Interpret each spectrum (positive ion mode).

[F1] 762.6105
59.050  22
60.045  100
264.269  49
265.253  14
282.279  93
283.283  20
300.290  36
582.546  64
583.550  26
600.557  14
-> C42H84NO10+; most likely C42H83NO10 as [M+H]+. No structure assigned. Likely class: Sphingolipids. Estimated probability 0.99. RT = 413 s.
Annotated peaks: 600.557 C36H74NO5+ | 582.546 C36H72NO4+ | 300.290 C18H38NO2+ | 282.279 C18H36NO+ | 265.253 C18H33O+ | 264.269 C18H34N+ | 60.045 C2H6NO+ | 59.050 C3H7O+

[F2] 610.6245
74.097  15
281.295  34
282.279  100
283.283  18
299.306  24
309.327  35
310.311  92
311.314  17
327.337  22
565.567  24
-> The ion is C38H80N3O2+. Another ion of the same compound would help confirm this. Estimated probability 0.96. RT = 417 s.
Annotated peaks: 565.567 C36H73N2O2+ (C2H7N lost) | 327.337 C20H43N2O+ | 310.311 C20H40NO+ | 309.327 C20H41N2+ | 299.306 C18H39N2O+ | 282.279 C18H36NO+ | 281.295 C18H37N2+ | 74.097 C4H12N+

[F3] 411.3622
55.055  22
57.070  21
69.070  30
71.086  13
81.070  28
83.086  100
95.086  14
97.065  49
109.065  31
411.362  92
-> The ion is C29H47O+. Likely class: Steroids and steroid derivatives. Estimated probability 1.00. RT = 431 s.
Annotated peaks: 411.362 precursor | 109.065 C7H9O+ | 97.065 C6H9O+ | 95.086 C7H11+ | 83.086 C6H11+ | 81.070 C6H9+ | 71.086 C5H11+ | 69.070 C5H9+ | 57.070 C4H9+ | 55.055 C4H7+

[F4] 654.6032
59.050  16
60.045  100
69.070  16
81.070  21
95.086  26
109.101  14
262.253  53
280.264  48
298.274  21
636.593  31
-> C40H80NO5+; most likely C40H79NO5 as [M+H]+. No structure assigned. Estimated probability 0.96. RT = 433 s.
Annotated peaks: 636.593 C40H78NO4+ (H2O lost) | 298.274 C18H36NO2+ | 280.264 C18H34NO+ | 262.253 C18H32N+ | 109.101 C8H13+ | 95.086 C7H11+ | 81.070 C6H9+ | 69.070 C5H9+ | 60.045 C2H6NO+ | 59.050 C3H7O+

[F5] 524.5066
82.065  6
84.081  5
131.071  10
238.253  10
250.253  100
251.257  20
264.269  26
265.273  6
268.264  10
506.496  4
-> C33H66NO3+; most likely C33H65NO3 as [M+H]+. No structure assigned. Likely class: Sphingolipids. Estimated probability 0.96. RT = 434 s.
Annotated peaks: 268.264 C17H34NO+ | 264.269 C18H34N+ | 250.253 C17H32N+ | 238.253 C16H32N+ | 131.071 C6H11O3+ | 84.081 C5H10N+ | 82.065 C5H8N+

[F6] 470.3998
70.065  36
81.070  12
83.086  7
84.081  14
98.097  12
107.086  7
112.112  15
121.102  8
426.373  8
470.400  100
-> Best ion formula, uncertain: C31H52NO2+. Estimated probability 0.74. RT = 436 s.
Annotated peaks: 470.400 precursor | 426.373 C29H48NO+ (C2H4O lost) | 121.102 C9H13+ | 112.112 C7H14N+ | 107.086 C8H11+ | 98.097 C6H12N+ | 84.081 C5H10N+ | 83.086 C6H11+ | 81.070 C6H9+ | 70.065 C4H8N+

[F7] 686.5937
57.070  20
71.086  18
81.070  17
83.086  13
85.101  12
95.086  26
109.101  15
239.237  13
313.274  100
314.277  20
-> Best ion formula, uncertain: C40H80NO7+. Estimated probability 0.85. RT = 443 s.
Annotated peaks: 313.274 C19H37O3+ | 239.237 C16H31O+ | 109.101 C8H13+ | 95.086 C7H11+ | 85.101 C6H13+ | 83.086 C6H11+ | 81.070 C6H9+ | 71.086 C5H11+ | 57.070 C4H9+

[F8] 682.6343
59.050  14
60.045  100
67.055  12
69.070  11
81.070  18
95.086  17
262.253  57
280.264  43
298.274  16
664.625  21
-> C42H84NO5+; most likely C42H83NO5 as [M+H]+. No structure assigned. Estimated probability 0.99. RT = 450 s.
Annotated peaks: 664.625 C42H82NO4+ (H2O lost) | 298.274 C18H36NO2+ | 280.264 C18H34NO+ | 262.253 C18H32N+ | 95.086 C7H11+ | 81.070 C6H9+ | 69.070 C5H9+ | 67.055 C5H7+ | 60.045 C2H6NO+ | 59.050 C3H7O+

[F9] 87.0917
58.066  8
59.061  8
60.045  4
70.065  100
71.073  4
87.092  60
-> The ion is C4H11N2+. Estimated probability 1.00. RT = 451 s.
Annotated peaks: 87.092 precursor | 70.065 C4H8N+ (NH3 lost) | 59.061 C2H7N2+ (C2H4 lost) | 58.066 C3H8N+ (CH3N lost)

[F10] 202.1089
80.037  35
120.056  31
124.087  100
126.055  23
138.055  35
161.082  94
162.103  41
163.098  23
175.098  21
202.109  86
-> Best ion formula, uncertain: C10H12N5+. Another ion of the same compound would help confirm this. Estimated probability 0.88. RT = 453 s.
Annotated peaks: 202.109 precursor | 175.098 C9H11N4+ (HCN lost) | 163.098 C8H11N4+ (C2HN lost) | 162.103 C9H12N3+ (CN2 lost) | 161.082 C8H9N4+ (C2H3N lost) | 124.087 C6H10N3+ (C4H2N2 lost) | 120.056 C6H6N3+ (C4H6N2 lost) | 80.037 C4H4N2+•

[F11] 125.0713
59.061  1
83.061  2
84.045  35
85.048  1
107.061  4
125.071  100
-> The ion is C6H9N2O+. Estimated probability 1.00. RT = 460 s.
Annotated peaks: 125.071 precursor | 107.061 C6H7N2+ (H2O lost) | 84.045 C4H6NO+ (C2H3N lost) | 83.061 C4H7N2+ (C2H2O lost)

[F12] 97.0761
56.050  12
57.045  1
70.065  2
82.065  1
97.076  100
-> The ion is C5H9N2+. Estimated probability 1.00. RT = 463 s.
Annotated peaks: 97.076 precursor | 70.065 C4H8N+ (HCN lost) | 57.045 C2H5N2+ (C3H4 lost) | 56.050 C3H6N+ (C2H3N lost)

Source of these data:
Source: Mus musculus
Instrument: Q-Exactive
Run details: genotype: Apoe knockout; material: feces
Study: ApoEKO IHC mousegut
